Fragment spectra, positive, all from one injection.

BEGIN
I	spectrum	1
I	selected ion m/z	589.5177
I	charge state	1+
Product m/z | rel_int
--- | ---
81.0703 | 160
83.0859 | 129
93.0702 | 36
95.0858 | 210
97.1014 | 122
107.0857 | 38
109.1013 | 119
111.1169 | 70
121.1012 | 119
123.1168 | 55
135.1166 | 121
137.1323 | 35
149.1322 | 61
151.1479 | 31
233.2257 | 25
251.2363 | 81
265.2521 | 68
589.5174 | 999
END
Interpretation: The ion is C38H69O4+. Class: Glycerolipids. It comes off at 16.8 min. CE 25.

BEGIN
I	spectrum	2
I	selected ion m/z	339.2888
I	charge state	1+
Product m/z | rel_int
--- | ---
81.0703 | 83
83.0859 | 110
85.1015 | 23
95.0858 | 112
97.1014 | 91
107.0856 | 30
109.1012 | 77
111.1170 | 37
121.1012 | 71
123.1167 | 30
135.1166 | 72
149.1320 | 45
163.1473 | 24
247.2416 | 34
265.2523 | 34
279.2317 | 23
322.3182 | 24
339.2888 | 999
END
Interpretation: Fragments: 97.1014 C7H13+, 95.0858 C7H11+, 83.0859 C6H11+. The ion is C21H39O3+. Class: Glycerolipids. Possibly formed in the source. It comes off at 16.8 min. CE 25.

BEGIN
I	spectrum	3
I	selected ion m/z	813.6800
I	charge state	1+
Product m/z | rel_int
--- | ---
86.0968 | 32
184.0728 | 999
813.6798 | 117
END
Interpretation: Likely formula C47H93N2O6P ([M+H]+, ion C47H94N2O6P+). Class: Sphingolipids. It comes off at 16.7 min. CE 25.

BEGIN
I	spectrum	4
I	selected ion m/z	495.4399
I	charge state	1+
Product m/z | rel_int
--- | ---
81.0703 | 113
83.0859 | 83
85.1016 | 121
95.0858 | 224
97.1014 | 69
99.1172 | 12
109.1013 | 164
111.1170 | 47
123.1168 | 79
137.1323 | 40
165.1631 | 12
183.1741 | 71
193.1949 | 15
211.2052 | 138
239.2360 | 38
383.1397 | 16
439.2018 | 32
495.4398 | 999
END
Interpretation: Best ion formula, uncertain: C31H59O4+. It comes off at 16.8 min. CE 25.

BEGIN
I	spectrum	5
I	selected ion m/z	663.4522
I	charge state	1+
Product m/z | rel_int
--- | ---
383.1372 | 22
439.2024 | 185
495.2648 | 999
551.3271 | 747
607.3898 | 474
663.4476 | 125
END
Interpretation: Peaks explained: 607.3898 C38H56O4P+, 551.3271 C34H48O4P+, 495.2648 C30H40O4P+, 439.2024 C26H32O4P+. C42H63O4P, seen as [M+H]+. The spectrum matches Tris(2,4-di-tert-butylphenyl)phosphate, CC(C)(C)c1ccc(OP(=O)(Oc2ccc(C(C)(C)C)cc2C(C)(C)C)Oc2ccc(C(C)(C)C)cc2C(C)(C)C)c(C(C)(C)C)c1 (MSI level 2). Compound class: Organic acids and derivatives / Organic phosphoric acids and derivatives. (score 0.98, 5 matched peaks). It comes off at 16.8 min. CE 25.

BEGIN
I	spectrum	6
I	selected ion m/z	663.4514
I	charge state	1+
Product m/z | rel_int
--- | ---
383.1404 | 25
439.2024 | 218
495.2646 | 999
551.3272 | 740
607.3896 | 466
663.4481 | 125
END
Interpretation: Fragments: 607.3896 C38H56O4P+, 551.3272 C34H48O4P+, 495.2646 C30H40O4P+. C42H63O4P, seen as [M+H]+. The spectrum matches Tris(2,4-di-tert-butylphenyl)phosphate, CC(C)(C)c1ccc(OP(=O)(Oc2ccc(C(C)(C)C)cc2C(C)(C)C)Oc2ccc(C(C)(C)C)cc2C(C)(C)C)c(C(C)(C)C)c1 (MSI level 2). Belongs to Organic phosphoric acids and derivatives. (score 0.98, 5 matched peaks). It comes off at 16.7 min. CE 25.

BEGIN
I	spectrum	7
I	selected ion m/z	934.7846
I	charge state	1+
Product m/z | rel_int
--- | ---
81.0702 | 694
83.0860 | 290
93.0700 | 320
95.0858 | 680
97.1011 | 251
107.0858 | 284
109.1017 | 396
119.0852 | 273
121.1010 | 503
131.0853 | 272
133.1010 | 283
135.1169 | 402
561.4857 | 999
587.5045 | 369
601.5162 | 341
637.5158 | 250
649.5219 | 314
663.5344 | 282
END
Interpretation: Peaks explained: 135.1169 C10H15+, 121.1010 C9H13+, 95.0858 C7H11+, 81.0702 C6H9+. triacylglycerol; TG 57:8; C60H100O6; [M+NH4]+. Only the total of carbons and double bonds is known. It comes off at 16.8 min. CE 25.

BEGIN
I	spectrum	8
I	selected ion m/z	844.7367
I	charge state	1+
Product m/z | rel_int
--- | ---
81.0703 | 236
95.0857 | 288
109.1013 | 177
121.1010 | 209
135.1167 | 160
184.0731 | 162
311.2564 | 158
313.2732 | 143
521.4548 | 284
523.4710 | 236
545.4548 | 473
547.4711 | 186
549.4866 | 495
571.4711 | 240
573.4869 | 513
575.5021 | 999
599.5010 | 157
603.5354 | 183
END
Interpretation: Lipid: TG 50:4 (C53H94O6, [M+NH4]+). It comes off at 16.8 min. CE 25.

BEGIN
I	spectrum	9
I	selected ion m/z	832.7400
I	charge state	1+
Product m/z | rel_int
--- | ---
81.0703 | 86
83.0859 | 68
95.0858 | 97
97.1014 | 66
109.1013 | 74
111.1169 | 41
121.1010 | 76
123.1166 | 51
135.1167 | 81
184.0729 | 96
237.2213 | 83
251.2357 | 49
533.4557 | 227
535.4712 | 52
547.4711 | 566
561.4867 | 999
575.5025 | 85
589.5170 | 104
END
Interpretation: Fragments: 561.4867 C36H65O4+, 547.4711 C35H63O4+, 533.4557 C34H61O4+. Lipid: TG 49:3 (C52H94O6, [M+NH4]+). Only the total of carbons and double bonds is known. It comes off at 16.7 min. CE 25.

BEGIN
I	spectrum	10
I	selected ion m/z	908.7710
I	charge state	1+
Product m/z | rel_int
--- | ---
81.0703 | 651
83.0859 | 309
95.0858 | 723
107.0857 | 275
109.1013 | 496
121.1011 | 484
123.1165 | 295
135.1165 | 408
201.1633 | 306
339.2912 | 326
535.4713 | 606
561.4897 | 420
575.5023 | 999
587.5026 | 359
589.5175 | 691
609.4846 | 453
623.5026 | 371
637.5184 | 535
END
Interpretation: The ion is C58H102NO6+. Class: Glycerolipids. It comes off at 16.7 min. CE 25.

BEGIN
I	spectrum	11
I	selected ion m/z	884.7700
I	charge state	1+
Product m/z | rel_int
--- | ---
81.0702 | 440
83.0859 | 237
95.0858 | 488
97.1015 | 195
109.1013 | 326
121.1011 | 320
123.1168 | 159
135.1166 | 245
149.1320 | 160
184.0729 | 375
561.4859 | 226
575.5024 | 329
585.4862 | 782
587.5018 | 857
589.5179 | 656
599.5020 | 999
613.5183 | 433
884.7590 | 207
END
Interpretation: Assigned ions: 599.5020 C39H67O4+, 589.5179 C38H69O4+, 95.0858 C7H11+. [M+NH4]+ of TG 53:5, C56H98O6 (rule-based lipid annotation). It comes off at 16.8 min. CE 25.

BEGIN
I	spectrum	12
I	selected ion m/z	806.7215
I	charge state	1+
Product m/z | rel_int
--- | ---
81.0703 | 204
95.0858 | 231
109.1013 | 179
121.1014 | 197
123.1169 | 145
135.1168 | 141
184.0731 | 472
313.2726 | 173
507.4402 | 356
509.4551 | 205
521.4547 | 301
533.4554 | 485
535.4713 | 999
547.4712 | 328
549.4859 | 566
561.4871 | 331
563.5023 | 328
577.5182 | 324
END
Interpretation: triacylglycerol; TG 47:2; C50H92O6; [M+NH4]+. It comes off at 16.8 min. CE 25.

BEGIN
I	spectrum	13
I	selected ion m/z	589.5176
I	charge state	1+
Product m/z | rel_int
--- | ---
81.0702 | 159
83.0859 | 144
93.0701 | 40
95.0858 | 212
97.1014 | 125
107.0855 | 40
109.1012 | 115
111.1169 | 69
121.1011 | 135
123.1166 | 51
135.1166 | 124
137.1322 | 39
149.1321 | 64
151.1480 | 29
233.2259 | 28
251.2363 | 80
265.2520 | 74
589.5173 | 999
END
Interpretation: The ion is C38H69O4+. Class: Glycerolipids. It comes off at 16.7 min. CE 25.

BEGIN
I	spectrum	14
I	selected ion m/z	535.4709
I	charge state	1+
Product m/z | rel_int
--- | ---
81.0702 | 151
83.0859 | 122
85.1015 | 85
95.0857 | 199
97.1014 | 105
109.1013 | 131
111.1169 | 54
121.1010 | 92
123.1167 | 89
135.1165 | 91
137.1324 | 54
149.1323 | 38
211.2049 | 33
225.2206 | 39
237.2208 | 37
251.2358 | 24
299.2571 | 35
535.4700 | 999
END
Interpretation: Main product ions: 121.1010 C9H13+, 109.1013 C8H13+, 97.1014 C7H13+, 95.0857 C7H11+, 83.0859 C6H11+, 81.0702 C6H9+. The ion is C34H63O4+. Class: Glycerolipids. It comes off at 16.8 min. CE 25.

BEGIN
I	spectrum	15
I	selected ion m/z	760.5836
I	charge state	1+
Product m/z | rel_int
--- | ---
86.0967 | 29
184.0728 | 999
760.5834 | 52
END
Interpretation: Likely formula C42H82NO8P ([M+H]+, ion C42H83NO8P+). Class: Glycerophospholipids. It comes off at 16.8 min. CE 25.

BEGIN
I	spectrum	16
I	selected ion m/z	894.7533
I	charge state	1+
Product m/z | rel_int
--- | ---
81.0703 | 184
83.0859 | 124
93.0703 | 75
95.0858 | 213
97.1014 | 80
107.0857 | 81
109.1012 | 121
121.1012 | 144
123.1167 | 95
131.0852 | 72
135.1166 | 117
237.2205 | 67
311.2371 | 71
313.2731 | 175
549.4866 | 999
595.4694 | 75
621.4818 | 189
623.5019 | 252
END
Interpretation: Likely formula C57H96O6 ([M+NH4]+, ion C57H100NO6+). Class: Glycerolipids. It comes off at 16.8 min. CE 25.

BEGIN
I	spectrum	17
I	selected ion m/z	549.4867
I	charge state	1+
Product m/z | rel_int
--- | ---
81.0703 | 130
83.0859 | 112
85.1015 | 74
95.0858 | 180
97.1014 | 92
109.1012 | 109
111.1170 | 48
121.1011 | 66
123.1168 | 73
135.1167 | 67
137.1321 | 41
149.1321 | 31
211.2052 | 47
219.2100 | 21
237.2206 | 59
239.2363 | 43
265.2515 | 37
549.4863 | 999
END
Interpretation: Assigned ions: 109.1012 C8H13+, 95.0858 C7H11+, 83.0859 C6H11+, 81.0703 C6H9+. The ion is C35H65O4+. Class: Glycerolipids. It comes off at 16.7 min. CE 25.

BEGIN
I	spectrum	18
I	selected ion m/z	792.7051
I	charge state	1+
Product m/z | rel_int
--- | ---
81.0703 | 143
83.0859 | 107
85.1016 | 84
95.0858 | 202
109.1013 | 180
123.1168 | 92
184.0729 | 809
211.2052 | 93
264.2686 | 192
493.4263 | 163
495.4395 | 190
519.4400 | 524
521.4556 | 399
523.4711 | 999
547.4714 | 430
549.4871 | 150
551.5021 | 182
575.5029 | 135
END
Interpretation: Fragment formulas: 547.4714 C35H63O4+, 523.4711 C33H63O4+, 521.4556 C33H61O4+, 519.4400 C33H59O4+, 264.2686 C18H34N+, 95.0858 C7H11+. Lipid: TG 46:2 (C49H90O6, [M+NH4]+). It comes off at 16.7 min. CE 25.

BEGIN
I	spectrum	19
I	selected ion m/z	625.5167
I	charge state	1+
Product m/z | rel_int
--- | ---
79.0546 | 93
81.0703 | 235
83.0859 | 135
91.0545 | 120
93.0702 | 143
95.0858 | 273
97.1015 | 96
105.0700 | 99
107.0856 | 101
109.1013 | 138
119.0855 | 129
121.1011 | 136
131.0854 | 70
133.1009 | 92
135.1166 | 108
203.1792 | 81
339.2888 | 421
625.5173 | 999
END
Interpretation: Peaks explained: 339.2888 C21H39O3+, 95.0858 C7H11+, 93.0702 C7H9+, 81.0703 C6H9+. The ion is C41H69O4+. Class: Glycerolipids. It comes off at 16.7 min. CE 25.

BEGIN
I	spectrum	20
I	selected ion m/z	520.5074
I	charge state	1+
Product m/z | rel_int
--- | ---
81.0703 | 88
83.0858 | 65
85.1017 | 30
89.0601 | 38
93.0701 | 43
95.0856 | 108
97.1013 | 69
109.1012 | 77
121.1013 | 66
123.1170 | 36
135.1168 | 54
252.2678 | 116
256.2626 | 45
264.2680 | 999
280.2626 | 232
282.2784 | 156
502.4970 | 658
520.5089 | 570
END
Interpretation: Level 3: Cer 18:1;O2/16:0 | C34H67NO3 | [M+H-H2O]+. It comes off at 16.8 min. CE 25.

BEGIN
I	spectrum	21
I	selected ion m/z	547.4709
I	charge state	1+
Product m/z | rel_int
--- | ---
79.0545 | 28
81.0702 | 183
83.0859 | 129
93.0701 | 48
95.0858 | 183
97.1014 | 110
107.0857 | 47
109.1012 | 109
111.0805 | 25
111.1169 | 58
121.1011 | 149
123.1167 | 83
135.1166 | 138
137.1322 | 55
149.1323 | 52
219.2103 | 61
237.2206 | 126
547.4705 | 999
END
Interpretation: The ion is C35H63O4+. Class: Glycerolipids. It comes off at 16.8 min. CE 25.

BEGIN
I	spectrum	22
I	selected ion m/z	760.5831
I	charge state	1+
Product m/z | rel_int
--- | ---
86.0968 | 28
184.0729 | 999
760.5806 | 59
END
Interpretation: Likely formula C42H82NO8P ([M+H]+, ion C42H83NO8P+). Class: Glycerophospholipids. It comes off at 16.7 min. CE 25.

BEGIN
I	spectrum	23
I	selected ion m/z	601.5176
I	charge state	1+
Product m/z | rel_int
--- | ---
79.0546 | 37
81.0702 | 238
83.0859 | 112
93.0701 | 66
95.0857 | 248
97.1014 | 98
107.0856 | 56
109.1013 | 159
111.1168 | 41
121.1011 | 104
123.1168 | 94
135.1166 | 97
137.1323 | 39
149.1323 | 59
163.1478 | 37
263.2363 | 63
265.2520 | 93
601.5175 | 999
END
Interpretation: The ion is C39H69O4+. Class: Glycerolipids. It comes off at 16.8 min. CE 25.

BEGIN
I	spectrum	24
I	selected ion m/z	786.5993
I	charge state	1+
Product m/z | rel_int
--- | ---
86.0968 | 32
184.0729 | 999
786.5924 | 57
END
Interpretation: The ion is C44H85NO8P+. Class: Glycerophospholipids. It comes off at 16.8 min. CE 25.

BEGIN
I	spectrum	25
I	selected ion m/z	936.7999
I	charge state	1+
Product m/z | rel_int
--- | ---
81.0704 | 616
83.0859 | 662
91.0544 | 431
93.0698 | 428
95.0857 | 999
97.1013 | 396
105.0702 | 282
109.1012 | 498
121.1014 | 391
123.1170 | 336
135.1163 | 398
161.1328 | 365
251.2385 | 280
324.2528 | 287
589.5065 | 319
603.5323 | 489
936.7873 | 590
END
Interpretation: The ion is C60H106NO6+. Class: Glycerolipids. It comes off at 16.7 min. CE 25.

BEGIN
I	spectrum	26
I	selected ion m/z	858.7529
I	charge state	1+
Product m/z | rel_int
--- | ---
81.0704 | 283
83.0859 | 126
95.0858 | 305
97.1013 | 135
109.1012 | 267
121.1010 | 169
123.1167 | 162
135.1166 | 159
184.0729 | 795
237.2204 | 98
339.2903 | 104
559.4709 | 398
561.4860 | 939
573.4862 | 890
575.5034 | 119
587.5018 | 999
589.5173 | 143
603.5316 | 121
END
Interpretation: Peaks explained: 559.4709 C36H63O4+, 95.0858 C7H11+, 81.0704 C6H9+. triacylglycerol; TG 51:4; C54H96O6; [M+NH4]+. It comes off at 16.7 min. CE 25.

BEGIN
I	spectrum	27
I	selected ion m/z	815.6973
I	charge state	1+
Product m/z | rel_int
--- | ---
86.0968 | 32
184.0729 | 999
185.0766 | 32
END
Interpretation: Likely formula C47H95N2O6P ([M+H]+, ion C47H96N2O6P+). Class: Sphingolipids. It comes off at 16.8 min. CE 25.

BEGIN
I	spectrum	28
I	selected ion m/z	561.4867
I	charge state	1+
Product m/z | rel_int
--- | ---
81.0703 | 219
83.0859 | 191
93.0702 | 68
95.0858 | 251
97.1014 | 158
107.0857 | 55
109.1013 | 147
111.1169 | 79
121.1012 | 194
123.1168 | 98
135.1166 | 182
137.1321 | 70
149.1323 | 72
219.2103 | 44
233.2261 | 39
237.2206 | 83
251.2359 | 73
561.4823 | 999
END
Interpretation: C18H32O2, [2M+H]+: FA 18:2 or an isomer (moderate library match). Belongs to fatty acid. Possibly an in-source product of scan 26. It comes off at 16.8 min. CE 25.

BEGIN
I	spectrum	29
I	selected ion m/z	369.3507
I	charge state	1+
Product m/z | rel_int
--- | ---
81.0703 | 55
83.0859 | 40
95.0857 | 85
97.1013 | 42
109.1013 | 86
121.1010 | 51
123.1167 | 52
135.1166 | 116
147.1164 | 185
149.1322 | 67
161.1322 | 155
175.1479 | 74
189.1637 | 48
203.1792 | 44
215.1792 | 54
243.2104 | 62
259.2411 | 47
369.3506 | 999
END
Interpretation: The ion is C27H45+. Class: Steroids and steroid derivatives. It comes off at 16.8 min. CE 25.

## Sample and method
Species: Homo sapiens
Acquired on: ABI Sciex 6600 TripleTOF
Genotype: wild type
Strain: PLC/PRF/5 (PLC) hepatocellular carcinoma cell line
Material: Cultured cells
Sample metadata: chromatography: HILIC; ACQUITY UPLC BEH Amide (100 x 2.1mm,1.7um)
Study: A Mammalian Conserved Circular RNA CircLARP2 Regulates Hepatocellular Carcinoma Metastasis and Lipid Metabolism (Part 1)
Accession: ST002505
